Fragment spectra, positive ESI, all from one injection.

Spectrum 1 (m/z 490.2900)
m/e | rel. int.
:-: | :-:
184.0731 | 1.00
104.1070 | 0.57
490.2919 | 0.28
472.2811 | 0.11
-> LPC 16:3, C24H44NO7P, [M+H]+; lysophosphatidylcholine by its class-specific fragments. Observed at 9.9 min.
Annotated peaks: 490.2919 C24H45NO7P+ precursor; 472.2811 C24H43NO6P+ (H2O lost); 184.0731 C5H15NO4P+; 104.1070 C5H14NO+

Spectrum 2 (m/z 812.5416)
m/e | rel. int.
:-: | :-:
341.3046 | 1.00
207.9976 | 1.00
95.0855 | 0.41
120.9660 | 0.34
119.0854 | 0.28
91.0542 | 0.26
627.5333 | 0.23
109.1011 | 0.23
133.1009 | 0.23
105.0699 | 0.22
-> Lipid PS 38:4 (C44H78NO10P, [M+H]+), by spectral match. Observed at 10.7 min.
Annotated peaks: 627.5333 C41H71O4+ (C3H8NO6P lost); 341.3046 C21H41O3+; 133.1009 C10H13+; 119.0854 C9H11+; 109.1011 C8H13+; 105.0699 C8H9+; 95.0855 C7H11+; 91.0542 C7H7+

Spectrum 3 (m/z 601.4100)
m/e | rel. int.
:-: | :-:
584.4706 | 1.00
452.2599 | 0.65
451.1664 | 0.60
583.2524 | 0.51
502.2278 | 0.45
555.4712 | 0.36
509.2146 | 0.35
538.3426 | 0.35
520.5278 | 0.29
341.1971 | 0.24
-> No annotation. Observed at 11.5 min.

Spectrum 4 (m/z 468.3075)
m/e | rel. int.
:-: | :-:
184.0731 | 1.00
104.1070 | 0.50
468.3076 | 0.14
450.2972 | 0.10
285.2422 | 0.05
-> Lipid: LPC 14:0 (C22H46NO7P, [M+H]+). The spectrum gives chain length, not branching or attachment site. Observed at 12.6 min.
Annotated peaks: 468.3076 C22H47NO7P+ precursor; 450.2972 C22H45NO6P+ (H2O lost); 285.2422 C17H33O3+ (C5H14NO4P lost); 184.0731 C5H15NO4P+; 104.1070 C5H14NO+

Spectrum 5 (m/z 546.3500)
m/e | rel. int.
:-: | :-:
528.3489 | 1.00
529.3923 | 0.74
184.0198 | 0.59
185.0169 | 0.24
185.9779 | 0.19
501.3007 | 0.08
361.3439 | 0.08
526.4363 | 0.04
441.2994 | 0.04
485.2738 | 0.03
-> No confident match or formula. Observed at 14.4 min.

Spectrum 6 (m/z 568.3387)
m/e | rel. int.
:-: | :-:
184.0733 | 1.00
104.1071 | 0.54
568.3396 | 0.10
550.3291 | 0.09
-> Lipid: LPC 22:6 (C30H50NO7P, [M+H]+). The chain is known only by its carbons and double bonds. Observed at 14.5 min.
Annotated peaks: 568.3396 C30H51NO7P+ precursor; 550.3291 C30H49NO6P+ (H2O lost); 184.0733 C5H15NO4P+; 104.1071 C5H14NO+

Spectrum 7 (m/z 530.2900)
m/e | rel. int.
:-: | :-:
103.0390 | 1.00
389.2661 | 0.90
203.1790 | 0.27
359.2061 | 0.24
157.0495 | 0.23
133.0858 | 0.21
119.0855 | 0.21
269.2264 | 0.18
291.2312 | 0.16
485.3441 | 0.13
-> C26H45NO8P+; most likely C26H44NO8P as [M+H]+. No structure assigned. Observed at 15.7 min.
Chance of each structure for C26H44NO8P [M+H]+: CCCCCC=CCC=CCC=CCC=CCCCC(=O)OCC(COP(=O)(O)OCCN)OC=O (in silico), p=0.07; CCCCCC=CCC=CCC=CCC=CCCCC(=O)OC(COC=O)COP(=O)(O)OCCN (in silico), p=0.06; not listed, p=0.87
Annotated peaks: 291.2312 C19H31O2+; 269.2264 C20H29+; 203.1790 C15H23+; 157.0495 C7H9O4+; 133.0858 C6H13O3+; 119.0855 C9H11+; 103.0390 C4H7O3+

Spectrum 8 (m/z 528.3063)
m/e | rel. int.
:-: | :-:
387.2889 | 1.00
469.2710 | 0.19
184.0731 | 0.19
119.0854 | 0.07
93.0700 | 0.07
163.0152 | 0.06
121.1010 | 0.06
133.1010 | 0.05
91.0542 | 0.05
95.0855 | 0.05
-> Composition C27H47NO7P+; not identified further. Likely class: Glycerophospholipids. Observed at 17.0 min.
Annotated peaks: 469.2710 C25H42O6P+ (C2H5NO lost); 387.2889 C25H39O3+ (C2H8NO4P lost); 184.0731 C5H15NO4P+; 163.0152 C5H8O4P+; 133.1010 C10H13+; 121.1010 C9H13+; 119.0854 C9H11+; 95.0855 C7H11+; 93.0700 C7H9+; 91.0542 C7H7+

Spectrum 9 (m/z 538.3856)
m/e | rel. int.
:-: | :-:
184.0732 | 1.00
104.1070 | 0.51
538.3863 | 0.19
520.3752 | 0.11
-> lysophosphatidylcholine; LPC 19:0; C27H56NO7P; [M+H]+. Observed at 25.2 min.
Annotated peaks: 538.3863 C27H57NO7P+ precursor; 520.3752 C27H55NO6P+ (H2O lost); 184.0732 C5H15NO4P+; 104.1070 C5H14NO+

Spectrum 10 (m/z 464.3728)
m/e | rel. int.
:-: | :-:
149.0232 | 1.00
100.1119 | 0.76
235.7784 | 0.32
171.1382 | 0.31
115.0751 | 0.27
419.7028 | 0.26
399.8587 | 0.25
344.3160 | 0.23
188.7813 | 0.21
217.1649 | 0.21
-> Composition C28H50NO4+; not identified further. Likely class: Benzene and substituted derivatives. Observed at 37.4 min.
Annotated peaks: 344.3160 C20H42NO3+ (C8H8O lost); 171.1382 C10H19O2+; 149.0232 C8H5O3+; 115.0751 C6H11O2+

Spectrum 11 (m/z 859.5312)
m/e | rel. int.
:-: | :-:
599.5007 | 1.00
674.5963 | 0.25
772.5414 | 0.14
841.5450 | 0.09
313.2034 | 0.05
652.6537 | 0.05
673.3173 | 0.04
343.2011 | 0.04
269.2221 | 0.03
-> C45H80O13P+; most likely C45H79O13P as [M+H]+. No structure assigned. Observed at 39.9 min.
Annotated peaks: 599.5007 C39H67O4+

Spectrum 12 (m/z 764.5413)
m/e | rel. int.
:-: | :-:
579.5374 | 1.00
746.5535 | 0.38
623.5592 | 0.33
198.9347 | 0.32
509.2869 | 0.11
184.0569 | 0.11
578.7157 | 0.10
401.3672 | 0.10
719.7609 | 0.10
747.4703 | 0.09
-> Level 3: PS 34:0 | C40H78NO10P | [M+H]+. Observed at 41.9 min.
Annotated peaks: 623.5592 C39H75O5+ (CH4NO5P lost); 509.2869 C24H46O9P+

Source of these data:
Sample origin: Mus musculus
Instrument: LTQ Orbitrap Velos
Material: lung
Time: 4 days
Method: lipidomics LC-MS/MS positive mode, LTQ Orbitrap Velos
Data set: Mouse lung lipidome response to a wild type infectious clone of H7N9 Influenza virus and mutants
